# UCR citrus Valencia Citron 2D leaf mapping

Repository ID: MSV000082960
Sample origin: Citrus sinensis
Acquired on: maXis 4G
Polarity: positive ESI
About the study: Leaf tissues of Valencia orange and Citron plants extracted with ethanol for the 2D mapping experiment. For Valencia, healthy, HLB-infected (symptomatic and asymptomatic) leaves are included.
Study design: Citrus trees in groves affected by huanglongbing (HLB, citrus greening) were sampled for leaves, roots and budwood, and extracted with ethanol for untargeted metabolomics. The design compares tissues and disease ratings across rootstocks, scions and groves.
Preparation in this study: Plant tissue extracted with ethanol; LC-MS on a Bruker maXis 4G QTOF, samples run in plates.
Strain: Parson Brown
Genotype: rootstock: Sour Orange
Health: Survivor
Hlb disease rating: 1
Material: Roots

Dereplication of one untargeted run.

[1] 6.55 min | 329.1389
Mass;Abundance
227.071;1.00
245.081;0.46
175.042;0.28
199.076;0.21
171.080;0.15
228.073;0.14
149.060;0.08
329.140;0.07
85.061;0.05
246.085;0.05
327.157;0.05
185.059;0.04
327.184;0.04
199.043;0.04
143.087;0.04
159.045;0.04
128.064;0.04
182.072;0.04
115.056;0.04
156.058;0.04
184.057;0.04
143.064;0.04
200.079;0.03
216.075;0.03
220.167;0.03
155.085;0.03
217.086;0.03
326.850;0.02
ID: The ion is C19H21O5+. Likely class: Coumarins and derivatives. Estimated probability 1.00.
Chance of each structure for C19H22O6 [M+H-H2O]+: CC(C)CC(=O)OC1C(O)c2c(ccc3ccc(=O)oc23)OC1(C)C: 13%; other: 87%
Peak assignments: 149.060: C9H9O2+; 159.045: C10H7O2+; 171.080: C12H11O+; 185.059: C12H9O2+; 199.076: C13H11O2+; 227.071: C14H11O3+; 245.081: C14H13O4+ (C5H8O lost); 329.140: C19H21O5+ precursor

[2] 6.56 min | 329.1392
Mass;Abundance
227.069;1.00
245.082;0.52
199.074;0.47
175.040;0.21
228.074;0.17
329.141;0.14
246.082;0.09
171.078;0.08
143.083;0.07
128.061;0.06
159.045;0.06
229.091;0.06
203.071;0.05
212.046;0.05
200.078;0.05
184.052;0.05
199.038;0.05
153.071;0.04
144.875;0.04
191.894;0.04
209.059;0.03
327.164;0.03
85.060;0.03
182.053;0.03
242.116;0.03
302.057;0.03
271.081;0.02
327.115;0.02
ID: The ion is C19H21O5+. Likely class: Coumarins and derivatives. Estimated probability 1.00.
Chance of each structure for C19H22O6 [M+H-H2O]+: CC(C)CC(=O)OC1C(O)c2c(ccc3ccc(=O)oc23)OC1(C)C: 8%; CC(C)CC(=O)OC1c2c(ccc3ccc(=O)oc23)OC(C)(C)C1O: 5%; other: 87%
Peak assignments: 153.071: C12H9+; 159.045: C10H7O2+; 175.040: C10H7O3+; 199.038: C12H7O3+; 199.074: C13H11O2+; 203.071: C12H11O3+; 227.069: C14H11O3+; 245.082: C14H13O4+ (C5H8O lost); 329.141: C19H21O5+ precursor

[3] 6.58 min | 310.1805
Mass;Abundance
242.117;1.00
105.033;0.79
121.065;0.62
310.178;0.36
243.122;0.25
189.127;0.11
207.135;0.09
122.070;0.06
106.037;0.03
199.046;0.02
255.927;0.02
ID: The ion is C20H24NO2+. Likely class: Benzene and substituted derivatives. Estimated probability 1.00.
Peak assignments: 105.033: C7H5O+; 121.065: C8H9O+; 189.127: C13H17O+; 242.117: C15H16NO2+ (C5H8 lost); 310.178: C20H24NO2+ precursor

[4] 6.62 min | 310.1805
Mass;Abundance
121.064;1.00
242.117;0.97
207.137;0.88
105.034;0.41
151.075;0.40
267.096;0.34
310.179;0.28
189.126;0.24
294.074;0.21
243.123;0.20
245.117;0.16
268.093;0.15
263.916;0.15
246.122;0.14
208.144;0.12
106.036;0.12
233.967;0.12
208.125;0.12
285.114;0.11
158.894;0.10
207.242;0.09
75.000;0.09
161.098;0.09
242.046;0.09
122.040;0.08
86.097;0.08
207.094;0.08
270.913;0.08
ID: The ion is C20H24NO2+. Estimated probability 0.94.
Peak assignments: 86.097: C5H12N+; 105.034: C7H5O+; 121.064: C8H9O+; 151.075: C9H11O2+; 189.126: C13H17O+; 207.137: C13H19O2+; 242.117: C15H16NO2+ (C5H8 lost); 310.179: C20H24NO2+ precursor

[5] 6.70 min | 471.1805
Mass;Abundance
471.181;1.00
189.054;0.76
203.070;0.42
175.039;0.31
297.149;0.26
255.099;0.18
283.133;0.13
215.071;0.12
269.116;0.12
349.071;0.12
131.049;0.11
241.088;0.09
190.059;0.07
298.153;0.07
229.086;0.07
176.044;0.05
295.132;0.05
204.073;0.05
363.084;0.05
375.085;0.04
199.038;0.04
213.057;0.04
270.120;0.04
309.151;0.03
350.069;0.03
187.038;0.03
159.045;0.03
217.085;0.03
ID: Ion C29H27O6+, likely [M+H]+ of C29H26O6; structure open. Likely class: Coumarins and derivatives. Estimated probability 0.93.
Peak assignments: 131.049: C9H7O+; 175.039: C10H7O3+; 187.038: C11H7O3+; 189.054: C11H9O3+; 199.038: C12H7O3+; 203.070: C12H11O3+; 215.071: C13H11O3+; 229.086: C14H13O3+; 241.088: C15H13O3+; 255.099: C16H15O3+; 269.116: C17H17O3+; 283.133: C18H19O3+; 295.132: C19H19O3+; 297.149: C19H21O3+; 309.151: C20H21O3+; 349.071: C20H13O6+; 363.084: C21H15O6+; 375.085: C22H15O6+ (C7H12 lost); 471.181: C29H27O6+ precursor

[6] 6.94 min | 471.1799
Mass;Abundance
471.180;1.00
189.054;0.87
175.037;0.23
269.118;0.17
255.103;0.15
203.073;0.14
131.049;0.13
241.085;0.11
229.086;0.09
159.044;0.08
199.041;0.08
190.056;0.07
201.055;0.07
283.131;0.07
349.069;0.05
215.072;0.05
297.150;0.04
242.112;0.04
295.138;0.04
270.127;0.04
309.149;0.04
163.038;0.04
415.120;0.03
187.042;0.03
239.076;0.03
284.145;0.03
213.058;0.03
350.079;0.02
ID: Ion C29H27O6+, likely [M+H]+ of C29H26O6; structure open. Likely class: Coumarins and derivatives. Estimated probability 0.90.
Peak assignments: 131.049: C9H7O+; 159.044: C10H7O2+; 163.038: C9H7O3+; 189.054: C11H9O3+; 201.055: C12H9O3+; 215.072: C13H11O3+; 229.086: C14H13O3+; 241.085: C15H13O3+; 255.103: C16H15O3+; 269.118: C17H17O3+; 283.131: C18H19O3+; 297.150: C19H21O3+; 309.149: C20H21O3+; 349.069: C20H13O6+; 471.180: C29H27O6+ precursor

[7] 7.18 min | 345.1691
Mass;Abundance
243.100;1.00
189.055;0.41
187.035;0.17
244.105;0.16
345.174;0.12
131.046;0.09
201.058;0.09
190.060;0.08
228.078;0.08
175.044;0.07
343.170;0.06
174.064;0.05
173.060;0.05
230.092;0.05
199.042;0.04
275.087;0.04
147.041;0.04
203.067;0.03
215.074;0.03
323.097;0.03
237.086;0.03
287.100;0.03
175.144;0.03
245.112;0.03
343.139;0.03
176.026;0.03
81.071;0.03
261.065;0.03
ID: Ion C20H25O5+, likely [M+H]+ of C20H24O5; structure open. Likely class: Coumarins and derivatives. Estimated probability 0.91.
Peak assignments: 173.060: C11H9O2+; 189.055: C11H9O3+; 243.100: C15H15O3+

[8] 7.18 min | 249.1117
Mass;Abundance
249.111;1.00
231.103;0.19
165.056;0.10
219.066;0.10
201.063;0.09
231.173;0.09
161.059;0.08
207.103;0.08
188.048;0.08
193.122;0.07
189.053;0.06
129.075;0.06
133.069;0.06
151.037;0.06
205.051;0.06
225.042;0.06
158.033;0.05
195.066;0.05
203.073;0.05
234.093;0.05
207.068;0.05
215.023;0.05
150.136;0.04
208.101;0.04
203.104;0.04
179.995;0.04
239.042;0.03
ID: The ion is C14H17O4+. Estimated probability 0.94.
Peak assignments: 161.059: C10H9O2+ (C4H8O2 lost); 165.056: C9H9O3+ (C5H8O lost); 189.053: C11H9O3+ (C3H8O lost); 193.122: C12H17O2+ (C2O2 lost); 195.066: C10H11O4+ (C4H6 lost); 205.051: C11H9O4+ (C3H8 lost); 207.103: C12H15O3+ (C2H2O lost); 219.066: C12H11O4+ (C2H6 lost); 231.103: C14H15O3+ (H2O lost); 249.111: C14H17O4+ precursor

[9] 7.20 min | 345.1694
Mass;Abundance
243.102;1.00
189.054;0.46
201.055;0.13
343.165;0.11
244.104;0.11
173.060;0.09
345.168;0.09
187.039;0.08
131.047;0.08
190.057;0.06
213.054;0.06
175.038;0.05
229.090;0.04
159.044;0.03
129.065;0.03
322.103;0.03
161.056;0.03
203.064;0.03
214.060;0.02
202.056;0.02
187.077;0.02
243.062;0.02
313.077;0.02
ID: Ion C20H25O5+, likely [M+H]+ of C20H24O5; structure open. Estimated probability 0.94.
Chance of each structure for C20H24O5 [M+H]+: C=C(C)C(COC(=O)CC(C)C)c1c(OC)ccc2ccc(=O)oc12: 7%; COc1ccc2ccc(=O)oc2c1CC=C(C)COC(=O)CC(C)C: 5%; other: 88%
Peak assignments: 173.060: C11H9O2+; 175.038: C10H7O3+; 187.039: C11H7O3+; 189.054: C11H9O3+; 201.055: C12H9O3+; 213.054: C13H9O3+; 243.102: C15H15O3+; 345.168: C20H25O5+ precursor

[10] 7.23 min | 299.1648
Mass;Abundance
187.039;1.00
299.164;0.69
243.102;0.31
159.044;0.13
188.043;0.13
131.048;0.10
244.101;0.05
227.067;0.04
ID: The ion is C19H23O3+. Possibly formed in the source. Estimated probability 1.00.
Peak assignments: 131.048: C9H7O+; 159.044: C10H7O2+; 187.039: C11H7O3+; 243.102: C15H15O3+ (C4H8 lost); 299.164: C19H23O3+ precursor

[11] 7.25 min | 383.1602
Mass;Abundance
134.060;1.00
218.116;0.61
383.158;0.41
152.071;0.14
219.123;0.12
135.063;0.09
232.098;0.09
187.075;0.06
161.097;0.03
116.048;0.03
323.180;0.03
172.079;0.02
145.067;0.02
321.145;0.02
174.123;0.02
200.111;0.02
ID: Ion C21H23N2O5+, likely [M+H]+ of C21H22N2O5; structure open. Estimated probability 0.93.
Peak assignments: 134.060: C8H8NO+; 152.071: C8H10NO2+; 187.075: C12H11O2+; 218.116: C13H16NO2+; 232.098: C13H14NO3+; 383.158: C21H23N2O5+ precursor

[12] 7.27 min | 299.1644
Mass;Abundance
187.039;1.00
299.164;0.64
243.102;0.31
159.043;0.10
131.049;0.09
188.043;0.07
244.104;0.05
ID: Ion C19H23O3+, likely [M+H]+ of C19H22O3; structure open. Estimated probability 0.95.
Chance of each structure for C19H22O3 [M+H]+: 7-hydroxy-6,8-bis(3-methylbut-2-enyl)chromen-2-one, CC(C)=CCc1cc2ccc(=O)oc2c(CC=C(C)C)c1O: 15%; other: 85%
Peak assignments: 131.049: C9H7O+; 159.043: C10H7O2+; 187.039: C11H7O3+; 243.102: C15H15O3+ (C4H8 lost); 299.164: C19H23O3+ precursor

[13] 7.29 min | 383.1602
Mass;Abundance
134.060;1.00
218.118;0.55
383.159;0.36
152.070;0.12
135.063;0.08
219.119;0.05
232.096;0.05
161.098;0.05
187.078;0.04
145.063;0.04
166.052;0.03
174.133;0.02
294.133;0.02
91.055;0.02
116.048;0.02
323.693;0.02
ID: Ion C21H23N2O5+, likely [M+H]+ of C21H22N2O5; structure open. Estimated probability 0.94.
Peak assignments: 134.060: C8H8NO+; 152.070: C8H10NO2+; 218.118: C13H16NO2+; 232.096: C13H14NO3+; 383.159: C21H23N2O5+ precursor

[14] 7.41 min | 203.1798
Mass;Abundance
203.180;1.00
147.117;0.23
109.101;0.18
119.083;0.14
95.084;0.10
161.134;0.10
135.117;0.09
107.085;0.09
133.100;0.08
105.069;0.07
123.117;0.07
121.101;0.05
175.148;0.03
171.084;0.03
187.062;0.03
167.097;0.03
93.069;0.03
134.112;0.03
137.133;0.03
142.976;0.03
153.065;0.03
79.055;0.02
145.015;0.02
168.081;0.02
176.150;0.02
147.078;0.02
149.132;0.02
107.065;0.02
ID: The ion is C15H23+. Estimated probability 1.00.
Peak assignments: 79.055: C6H7+; 93.069: C7H9+; 95.084: C7H11+; 105.069: C8H9+ (C7H14 lost); 107.085: C8H11+ (C7H12 lost); 109.101: C8H13+ (C7H10 lost); 121.101: C9H13+ (C6H10 lost); 123.117: C9H15+ (C6H8 lost); 133.100: C10H13+ (C5H10 lost); 135.117: C10H15+ (C5H8 lost); 137.133: C10H17+ (C5H6 lost); 147.117: C11H15+ (C4H8 lost); 149.132: C11H17+ (C4H6 lost); 161.134: C12H17+ (C3H6 lost); 175.148: C13H19+ (C2H4 lost); 203.180: C15H23+ precursor

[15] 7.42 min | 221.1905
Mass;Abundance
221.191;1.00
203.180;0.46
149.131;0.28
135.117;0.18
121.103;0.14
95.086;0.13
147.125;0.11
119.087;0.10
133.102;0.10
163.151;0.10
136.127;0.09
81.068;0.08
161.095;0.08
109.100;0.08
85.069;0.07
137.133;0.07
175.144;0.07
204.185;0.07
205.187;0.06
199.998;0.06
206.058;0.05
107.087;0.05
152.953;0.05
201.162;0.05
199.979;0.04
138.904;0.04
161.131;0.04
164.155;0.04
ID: The ion is C15H25O+. Estimated probability 1.00.
Chance of each structure for C15H24O [M+H]+: b-Caryophyllene oxide, C=C1CCC2OC2(C)CCC2C1CC2(C)C: 15%; Nootkatol, C=C(C)C1CCC2=CC(O)CC(C)C2(C)C1: 4%; other: 81%
Peak assignments: 95.086: C7H11+; 107.087: C8H11+; 109.100: C8H13+; 119.087: C9H11+; 121.103: C9H13+; 133.102: C10H13+ (C5H12O lost); 135.117: C10H15+ (C5H10O lost); 137.133: C10H17+ (C5H8O lost); 149.131: C11H17+ (C4H8O lost); 161.131: C12H17+ (C3H8O lost); 203.180: C15H23+ (H2O lost); 221.191: C15H25O+ precursor

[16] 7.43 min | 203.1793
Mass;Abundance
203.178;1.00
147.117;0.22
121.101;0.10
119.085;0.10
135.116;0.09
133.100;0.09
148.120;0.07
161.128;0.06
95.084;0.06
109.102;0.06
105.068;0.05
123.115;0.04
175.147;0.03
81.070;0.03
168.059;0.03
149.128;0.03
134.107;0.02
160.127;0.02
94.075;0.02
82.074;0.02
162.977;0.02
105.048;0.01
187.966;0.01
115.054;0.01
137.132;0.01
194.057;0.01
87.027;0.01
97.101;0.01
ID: The ion is C15H23+. Estimated probability 1.00.
Peak assignments: 81.070: C6H9+; 97.101: C7H13+; 105.068: C8H9+ (C7H14 lost); 109.102: C8H13+ (C7H10 lost); 119.085: C9H11+ (C6H12 lost); 121.101: C9H13+ (C6H10 lost); 133.100: C10H13+ (C5H10 lost); 135.116: C10H15+ (C5H8 lost); 137.132: C10H17+ (C5H6 lost); 147.117: C11H15+ (C4H8 lost); 175.147: C13H19+ (C2H4 lost); 203.178: C15H23+ precursor

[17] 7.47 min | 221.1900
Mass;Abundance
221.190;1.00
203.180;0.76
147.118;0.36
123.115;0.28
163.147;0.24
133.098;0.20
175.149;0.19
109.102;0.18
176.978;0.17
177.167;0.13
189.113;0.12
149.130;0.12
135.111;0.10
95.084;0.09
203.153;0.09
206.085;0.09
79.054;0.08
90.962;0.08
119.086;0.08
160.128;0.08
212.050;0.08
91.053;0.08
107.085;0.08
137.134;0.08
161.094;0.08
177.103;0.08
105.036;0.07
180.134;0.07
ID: The ion is C15H25O+. Likely class: Prenol lipids. Estimated probability 1.00.
Peak assignments: 79.054: C6H7+; 107.085: C8H11+; 109.102: C8H13+; 119.086: C9H11+; 137.134: C10H17+ (C5H8O lost); 147.118: C11H15+ (C4H10O lost); 163.147: C12H19+ (C3H6O lost); 175.149: C13H19+ (C2H6O lost); 203.180: C15H23+ (H2O lost); 221.190: C15H25O+ precursor

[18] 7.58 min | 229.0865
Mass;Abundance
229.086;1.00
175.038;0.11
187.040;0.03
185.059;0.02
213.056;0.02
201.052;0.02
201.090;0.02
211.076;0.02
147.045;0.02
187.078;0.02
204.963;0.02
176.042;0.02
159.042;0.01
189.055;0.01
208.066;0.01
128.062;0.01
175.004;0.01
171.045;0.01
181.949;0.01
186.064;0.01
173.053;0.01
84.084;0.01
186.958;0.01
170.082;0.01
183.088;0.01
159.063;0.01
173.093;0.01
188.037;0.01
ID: The ion is C14H13O3+. Estimated probability 0.97.
Chance of each structure: angenomalin, C=C(C)C1Cc2c(ccc3ccc(=O)oc23)O1 as [M+H]+: 14%; 2-prop-1-en-2-yl-2,3-dihydrofuro[2,3-g]chromen-6-one, C=C(C)C1Cc2cc3oc(=O)ccc3cc2O1 as [M+H]+: 8%; Marmesin, CC(C)(O)C1Cc2cc3ccc(=O)oc3cc2O1 as [M+H-H2O]+: 4%; other: 74%
Peak assignments: 147.045: C9H7O2+ (C5H6O lost); 171.045: C11H7O2+ (C3H6O lost); 175.038: C10H7O3+ (C4H6 lost); 185.059: C12H9O2+ (C2H4O lost); 187.040: C11H7O3+ (C3H6 lost); 189.055: C11H9O3+ (C3H4 lost); 201.090: C13H13O2+ (CO lost); 211.076: C14H11O2+ (H2O lost); 213.056: C13H9O3+ (CH4 lost); 229.086: C14H13O3+ precursor

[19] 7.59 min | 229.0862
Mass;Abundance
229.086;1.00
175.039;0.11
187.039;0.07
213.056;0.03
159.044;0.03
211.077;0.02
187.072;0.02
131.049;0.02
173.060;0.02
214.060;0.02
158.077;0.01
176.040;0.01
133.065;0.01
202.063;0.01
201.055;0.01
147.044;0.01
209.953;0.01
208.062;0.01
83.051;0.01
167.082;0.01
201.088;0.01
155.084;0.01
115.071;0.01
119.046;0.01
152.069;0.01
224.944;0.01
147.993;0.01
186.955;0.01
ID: The ion is C14H13O3+. Estimated probability 1.00.
Peak assignments: 131.049: C9H7O+ (C5H6O2 lost); 133.065: C9H9O+ (C5H4O2 lost); 147.044: C9H7O2+ (C5H6O lost); 159.044: C10H7O2+ (C4H6O lost); 173.060: C11H9O2+ (C3H4O lost); 175.039: C10H7O3+ (C4H6 lost); 187.039: C11H7O3+ (C3H6 lost); 201.055: C12H9O3+ (C2H4 lost); 211.077: C14H11O2+ (H2O lost); 213.056: C13H9O3+ (CH4 lost); 229.086: C14H13O3+ precursor

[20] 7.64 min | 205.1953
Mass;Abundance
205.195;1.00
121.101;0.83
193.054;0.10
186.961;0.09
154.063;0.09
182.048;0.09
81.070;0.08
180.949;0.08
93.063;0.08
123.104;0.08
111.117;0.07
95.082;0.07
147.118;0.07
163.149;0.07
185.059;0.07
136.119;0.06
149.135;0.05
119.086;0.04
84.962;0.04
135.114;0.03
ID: The ion is C15H25+. Estimated probability 0.99.
Peak assignments: 81.070: C6H9+; 111.117: C8H15+ (C7H10 lost); 119.086: C9H11+ (C6H14 lost); 121.101: C9H13+ (C6H12 lost); 163.149: C12H19+ (C3H6 lost); 205.195: C15H25+ precursor

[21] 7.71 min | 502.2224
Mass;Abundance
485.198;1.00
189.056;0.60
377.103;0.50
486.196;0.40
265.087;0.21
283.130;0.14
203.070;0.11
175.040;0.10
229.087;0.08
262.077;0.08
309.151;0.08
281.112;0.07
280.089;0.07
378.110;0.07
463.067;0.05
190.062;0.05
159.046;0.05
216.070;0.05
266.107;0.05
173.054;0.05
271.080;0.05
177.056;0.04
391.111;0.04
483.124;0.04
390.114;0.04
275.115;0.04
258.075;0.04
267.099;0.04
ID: Ion C30H32NO6+, likely [M+NH4]+ of C30H28O6; structure open. Likely class: Coumarins and derivatives. Estimated probability 0.94.
Peak assignments: 175.040: C10H7O3+; 177.056: C10H9O3+; 189.056: C11H9O3+; 203.070: C12H11O3+; 229.087: C14H13O3+; 265.087: C17H13O3+; 283.130: C18H19O3+; 377.103: C22H17O6+; 485.198: C30H29O6+ (NH3 lost)

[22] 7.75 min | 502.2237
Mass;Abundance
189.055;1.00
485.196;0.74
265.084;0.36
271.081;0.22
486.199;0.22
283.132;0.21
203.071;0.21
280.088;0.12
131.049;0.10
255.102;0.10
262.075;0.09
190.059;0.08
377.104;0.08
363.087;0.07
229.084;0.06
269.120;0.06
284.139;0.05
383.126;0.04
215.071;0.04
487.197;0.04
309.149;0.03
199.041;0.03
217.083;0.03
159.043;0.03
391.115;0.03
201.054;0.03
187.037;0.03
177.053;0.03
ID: Ion C30H32NO6+, likely [M+NH4]+ of C30H28O6; structure open. Likely class: Coumarins and derivatives. Estimated probability 0.99.
Peak assignments: 131.049: C9H7O+; 189.055: C11H9O3+; 203.071: C12H11O3+; 215.071: C13H11O3+; 255.102: C16H15O3+; 265.084: C17H13O3+; 283.132: C18H19O3+; 363.087: C21H15O6+; 377.104: C22H17O6+; 383.126: C25H19O4+; 485.196: C30H29O6+ (NH3 lost)
